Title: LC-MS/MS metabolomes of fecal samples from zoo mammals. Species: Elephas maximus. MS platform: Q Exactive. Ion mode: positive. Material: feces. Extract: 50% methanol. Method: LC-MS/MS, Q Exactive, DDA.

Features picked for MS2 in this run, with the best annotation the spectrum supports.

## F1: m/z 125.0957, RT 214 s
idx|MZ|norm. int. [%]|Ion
1|55.0182|9|C3H3O+ (loss of C5H10)
2|55.0546|56|C4H7+ (loss of C4H6O)
3|57.0339|2|C3H5O+ (loss of C5H8)
4|60.9579|2|
5|65.0387|10|C5H5+ (loss of C3H8O)
6|67.0544|13|C5H7+ (loss of C3H6O)
7|69.0335|5|C4H5O+ (loss of C4H8)
8|69.0699|15|C5H9+ (loss of C3H4O)
9|79.0542|21|C6H7+ (loss of C2H6O)
10|81.0142|6|
11|81.0699|30|C6H9+ (loss of C2H4O)
12|83.0492|10|C5H7O+ (loss of C3H6)
13|83.0855|6|C6H11+ (loss of C2H2O)
14|90.0197|4|
15|91.0542|3|C7H7+ (loss of CH6O)
16|93.0335|5|
17|97.0648|5|C6H9O+ (loss of C2H4)
18|97.1011|32|C7H13+ (loss of CO)
19|102.0217|3|
20|107.0855|21|C8H11+ (loss of H2O)
21|111.0441|24|
22|125.0961|100|C8H13O+ (precursor)
Assignment: Ion formula C8H13O+; adduct and structure open.

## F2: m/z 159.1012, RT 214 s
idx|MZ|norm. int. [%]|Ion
1|56.9651|4|
2|58.0654|7|
3|81.0699|6|C6H9+ (loss of C2H6O3)
4|95.0308|6|
5|95.0854|8|C7H11+ (loss of CH2O2 + H2O)
6|97.0078|6|
7|97.0648|100|C6H9O+ (loss of C2H6O2)
8|104.0362|51|
9|106.9920|11|
10|113.0415|44|
11|116.0459|9|
12|117.9595|12|
13|123.0804|9|C8H11O+ (loss of 2 H2O)
14|125.0025|21|
15|125.0517|6|
16|127.0522|17|
17|128.9506|3|
18|135.0232|8|
19|135.9701|3|
20|136.0576|4|
21|141.0910|66|C8H13O2+ (loss of H2O)
22|159.1008|3|C8H15O3+ (precursor)
Assignment: Likely formula C8H14O3 ([M+H]+, ion C8H15O3+).

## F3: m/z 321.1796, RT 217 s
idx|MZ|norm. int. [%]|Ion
1|55.0546|3|
2|83.0856|7|C6H11+
3|108.0807|14|C7H10N+
4|126.0913|17|C7H12NO+ (loss of C10H13NO3)
5|136.0755|5|C8H10NO+ (loss of C9H15NO3)
6|150.0913|3|
7|168.1018|8|C9H14NO2+ (loss of C8H11NO2)
8|178.0860|5|C10H12NO2+ (loss of C7H13NO2)
9|180.1020|6|C10H14NO2+ (loss of C7H11NO2)
10|196.0967|100|C10H14NO3+ (loss of C7H11NO)
11|233.1649|11|C14H21N2O+ (loss of C3H4O3)
12|261.1597|27|C15H21N2O2+ (loss of C2H4O2)
13|275.1750|4|C16H23N2O2+ (loss of CH2O2)
14|303.1695|10|C17H23N2O3+ (loss of H2O)
15|321.1785|7|C17H25N2O4+ (precursor)
Assignment: Best ion formula, uncertain: C17H25N2O4+.

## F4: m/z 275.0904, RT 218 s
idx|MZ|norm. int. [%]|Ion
1|91.0543|3|
2|107.0490|6|C7H7O+ (loss of C8H8O4)
3|111.0440|3|
4|119.0491|17|C8H7O+ (loss of C7H8O4)
5|135.0440|29|C8H7O2+ (loss of C7H8O3)
6|145.0646|2|
7|183.0806|4|C13H11O+ (loss of C2H4O4)
8|211.0752|10|C14H11O2+ (loss of CH2O2 + H2O)
9|229.0858|100|C14H13O3+ (loss of CH2O2)
Assignment: Likely formula C15H14O5 ([M+H]+, ion C15H15O5+).

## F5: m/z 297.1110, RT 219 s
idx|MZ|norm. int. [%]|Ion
1|59.0495|3|
2|95.0851|3|
3|107.0491|11|C7H7O+ (loss of C11H10O3)
4|113.0709|3|
5|123.0450|3|
6|125.0960|4|
7|131.0856|31|C10H11+ (loss of C8H6O4)
8|133.0649|12|C9H9O+ (loss of C9H8O3)
9|144.0566|5|
10|145.0647|29|C10H9O+ (loss of C8H8O3)
11|159.0804|100|C11H11O+ (loss of C7H6O3)
12|171.0214|3|
13|175.0756|3|
14|195.1018|3|
15|201.0720|9|
16|203.0701|35|C12H11O3+ (loss of C6H6O)
17|215.0108|3|
18|225.0905|3|
19|233.0219|4|
20|256.2642|4|
21|261.0910|16|C18H13O2+ (loss of 2 H2O)
22|279.1021|4|
Assignment: Ion formula C18H17O4+; adduct and structure open.

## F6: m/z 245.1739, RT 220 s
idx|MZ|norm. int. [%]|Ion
1|55.0545|3|
2|57.0702|2|
3|69.0699|3|
4|81.0698|3|C6H9+ (loss of C7H16O4)
5|83.0854|11|C6H11+ (loss of C7H14O4)
6|93.0699|6|C7H9+ (loss of C6H16O4)
7|95.0855|5|C7H11+ (loss of C6H14O4)
8|107.0855|22|C8H11+ (loss of C5H14O4)
9|109.1012|11|C8H13+ (loss of C5H12O4)
10|121.1011|12|C9H13+ (loss of C4H12O4)
11|125.0597|5|C7H9O2+ (loss of C6H16O2)
12|135.1169|5|C10H15+ (loss of C3H10O4)
13|139.0753|11|
14|153.0909|18|
15|163.1481|100|C12H19+ (loss of CH6O4)
16|165.1640|2|
17|167.1067|2|C10H15O2+ (loss of C3H10O2)
18|173.1326|5|
19|191.1429|25|C13H19O+ (loss of 3 H2O)
20|209.1534|54|C13H21O2+ (loss of 2 H2O)
21|227.1638|13|C13H23O3+ (loss of H2O)
22|245.1734|3|C13H25O4+ (precursor)
Assignment: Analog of 3-hydroxylauric acid (CCCCCCCCCC(O)CC(=O)O); mass difference +27.9949, +CO. That gives C13H24O4 ([M+H]+). The formula is firmer than the structure.

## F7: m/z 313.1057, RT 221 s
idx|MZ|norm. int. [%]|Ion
1|84.0807|3|
2|107.0491|51|C7H7O+
3|123.0442|8|C7H7O2+ (loss of C11H10O3)
4|145.0648|3|
5|154.1233|2|
6|171.0442|3|
7|199.0387|9|C12H7O3+ (loss of C6H10O2)
8|201.0545|100|C12H9O3+ (loss of C6H8O2)
9|211.0748|3|
10|217.0491|18|C12H9O4+ (loss of C6H8O)
11|231.0790|3|
12|233.0956|4|C17H13O+ (loss of CH4O4)
13|248.0794|4|
14|249.0907|11|C17H13O2+ (loss of CH2O2 + H2O)
15|253.0847|2|
16|265.0844|2|
17|266.0898|3|
18|267.1003|3|
19|271.0962|74|C16H15O4+ (loss of C2H2O)
20|272.0995|27|
21|277.0850|33|C18H13O3+ (loss of 2 H2O)
22|295.0973|13|C18H15O4+ (loss of H2O)
Assignment: Ion formula C18H17O5+; adduct and structure open.

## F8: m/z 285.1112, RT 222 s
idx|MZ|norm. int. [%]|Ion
1|107.0491|21|C7H7O+ (loss of C10H10O3)
2|119.0855|4|
3|121.0285|7|C7H5O2+ (loss of C10H12O2)
4|121.0648|35|C8H9O+ (loss of C9H8O3)
5|145.0649|13|C10H9O+ (loss of C7H8O3)
6|147.0805|27|C10H11O+ (loss of C7H6O3)
7|173.0597|6|C11H9O2+ (loss of C6H8O2)
8|181.0647|2|
9|199.0753|100|C13H11O2+ (loss of C4H6O2)
10|221.0958|4|C16H13O+ (loss of CH2O2 + H2O)
11|225.0545|4|
12|225.0911|2|
13|231.0806|4|
14|239.1066|22|C16H15O2+ (loss of CH2O2)
15|249.0908|28|C17H13O2+ (loss of 2 H2O)
16|267.1013|82|C17H15O3+ (loss of H2O)
Assignment: Likely formula C17H16O4 ([M+H]+, ion C17H17O4+).

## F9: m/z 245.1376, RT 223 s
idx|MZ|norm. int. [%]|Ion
1|55.0546|8|C4H7+ (loss of C8H14O5)
2|57.0338|10|C3H5O+ (loss of C9H16O4)
3|67.0544|9|C5H7+ (loss of C7H14O5)
4|69.0335|5|C4H5O+ (loss of C8H16O4)
5|69.0700|3|C5H9+ (loss of C7H12O5)
6|79.0542|4|C6H7+ (loss of C6H14O5)
7|81.0699|5|C6H9+ (loss of C6H12O5)
8|83.0854|15|C6H11+ (loss of C6H10O5)
9|93.0700|4|C7H9+ (loss of C5H12O5)
10|97.1012|65|C7H13+ (loss of C5H8O5)
11|107.0855|16|C8H11+ (loss of C4H10O5)
12|109.1011|3|C8H13+ (loss of C4H8O5)
13|111.0803|2|C7H11O+ (loss of C5H10O4)
14|125.0961|100|C8H13O+ (loss of C4H8O4)
15|135.0804|9|C9H11O+ (loss of C3H10O4)
16|143.1065|7|
17|153.0910|9|C9H13O2+ (loss of C3H8O3)
18|171.1013|15|C9H15O3+ (loss of C3H6O2)
19|189.1120|58|C9H17O4+ (loss of C3H4O)
20|227.1272|12|
21|245.1379|32|C12H21O5+ (precursor)
Assignment: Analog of Diethyl 2-methyl-3-oxosuccinate (CCOC(=O)C(=O)C(C)C(=O)OCC); mass difference +42.0470, +C3H6. Formula C12H20O5, [M+H]+. The scaffold is a hypothesis.

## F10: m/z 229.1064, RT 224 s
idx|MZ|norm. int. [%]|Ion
1|57.0338|8|C3H5O+ (loss of C8H12O4)
2|75.0440|9|C3H7O2+ (loss of C8H10O3)
3|95.0492|11|C6H7O+ (loss of C5H10O4)
4|109.1011|7|C8H13+ (loss of C3H4O5)
5|111.0440|16|C6H7O2+ (loss of C5H10O3)
6|113.9636|13|
7|115.0865|8|
8|123.0439|48|C7H7O2+ (loss of C4H10O3)
9|125.0597|18|C7H9O2+ (loss of C4H8O3)
10|131.9742|6|
11|140.0468|70|C7H8O3+•
12|152.0469|10|
13|153.0546|38|C8H9O3+ (loss of C3H8O2)
14|154.9816|11|
15|155.0296|8|
16|155.0702|100|C8H11O3+ (loss of C3H6O2)
17|164.9845|53|
18|165.0911|19|C10H13O2+ (loss of CH2O2 + H2O)
19|181.0860|16|C10H13O3+ (loss of CH4O2)
20|188.0004|21|
21|199.0080|16|
22|209.0598|46|
Assignment: Likely formula C11H16O5 ([M+H]+, ion C11H17O5+).
Possible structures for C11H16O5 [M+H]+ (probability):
  3-(2,6-dimethoxyphenoxy)propane-1,2-diol, COc1cccc(OC)c1OCC(O)CO, p=48%
  3-(2,3-dimethoxyphenoxy)propane-1,2-diol, COc1cccc(OCC(O)CO)c1OC, p=5%
  something else, p=47%

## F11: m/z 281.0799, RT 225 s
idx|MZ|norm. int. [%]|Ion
1|84.9598|5|
2|115.0543|4|C9H7+ (loss of C8H6O4)
3|143.0490|9|C10H7O+ (loss of C7H6O3)
4|144.0568|20|C10H8O+•
5|181.0647|4|C13H9O+ (loss of C4H4O3)
6|181.1008|4|C14H13+ (loss of C3O4)
7|191.0854|11|C15H11+ (loss of C2H2O4)
8|194.0725|4|
9|199.0386|15|C12H7O3+ (loss of C5H6O)
10|209.0959|18|C15H13O+ (loss of C2O3)
11|217.0495|39|C12H9O4+ (loss of C5H4)
12|219.0803|80|C16H11O+ (loss of CH2O3)
13|229.0759|5|
14|235.0571|3|
15|235.0755|5|C16H11O2+ (loss of CH2O2)
16|237.0908|84|C16H13O2+ (loss of CO2)
17|253.0855|12|C16H13O3+ (loss of CO)
18|263.0701|100|C17H11O3+ (loss of H2O)
19|263.1274|2|
Assignment: Ion formula C17H13O4+; adduct and structure open. Class: Naphthalenes.

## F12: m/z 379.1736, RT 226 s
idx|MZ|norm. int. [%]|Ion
1|81.0699|4|
2|84.0807|3|
3|95.0857|11|C7H11+
4|109.1011|3|
5|121.1014|7|C9H13+
6|149.0962|7|C10H13O+
7|160.0426|8|
8|167.1068|13|C10H15O2+
9|213.1634|10|C16H21+ (loss of C4H6O7)
10|215.1797|29|C16H23+ (loss of C4H4O7)
11|241.1587|11|C17H21O+ (loss of C3H6O6)
12|259.1689|39|C17H23O2+ (loss of C3H4O5)
13|261.1846|17|C17H25O2+ (loss of C3H2O5)
14|269.1537|6|C18H21O2+ (loss of C2H6O5)
15|277.1785|10|
16|287.1638|100|C18H23O3+ (loss of C2H4O4)
17|305.1753|25|C18H25O4+ (loss of C2H2O3)
18|315.1218|3|
19|315.1576|7|
20|333.1691|33|C19H25O5+ (loss of CH2O2)
21|361.1630|10|
22|379.1682|13|
Assignment: Likely formula C20H26O7 ([M+H]+, ion C20H27O7+).
Possible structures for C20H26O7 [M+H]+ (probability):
  gibberellin A17, C=C1CC23CC1(O)CCC2C1(C(=O)O)CCCC(C)(C(=O)O)C1C3C(=O)O, p=8%
  Viburspiran, CCCCCC1C2C(=O)OC(=O)C23CCC12C(=O)OC(=O)C2CC(C)C3O, p=8%
  something else, p=84%
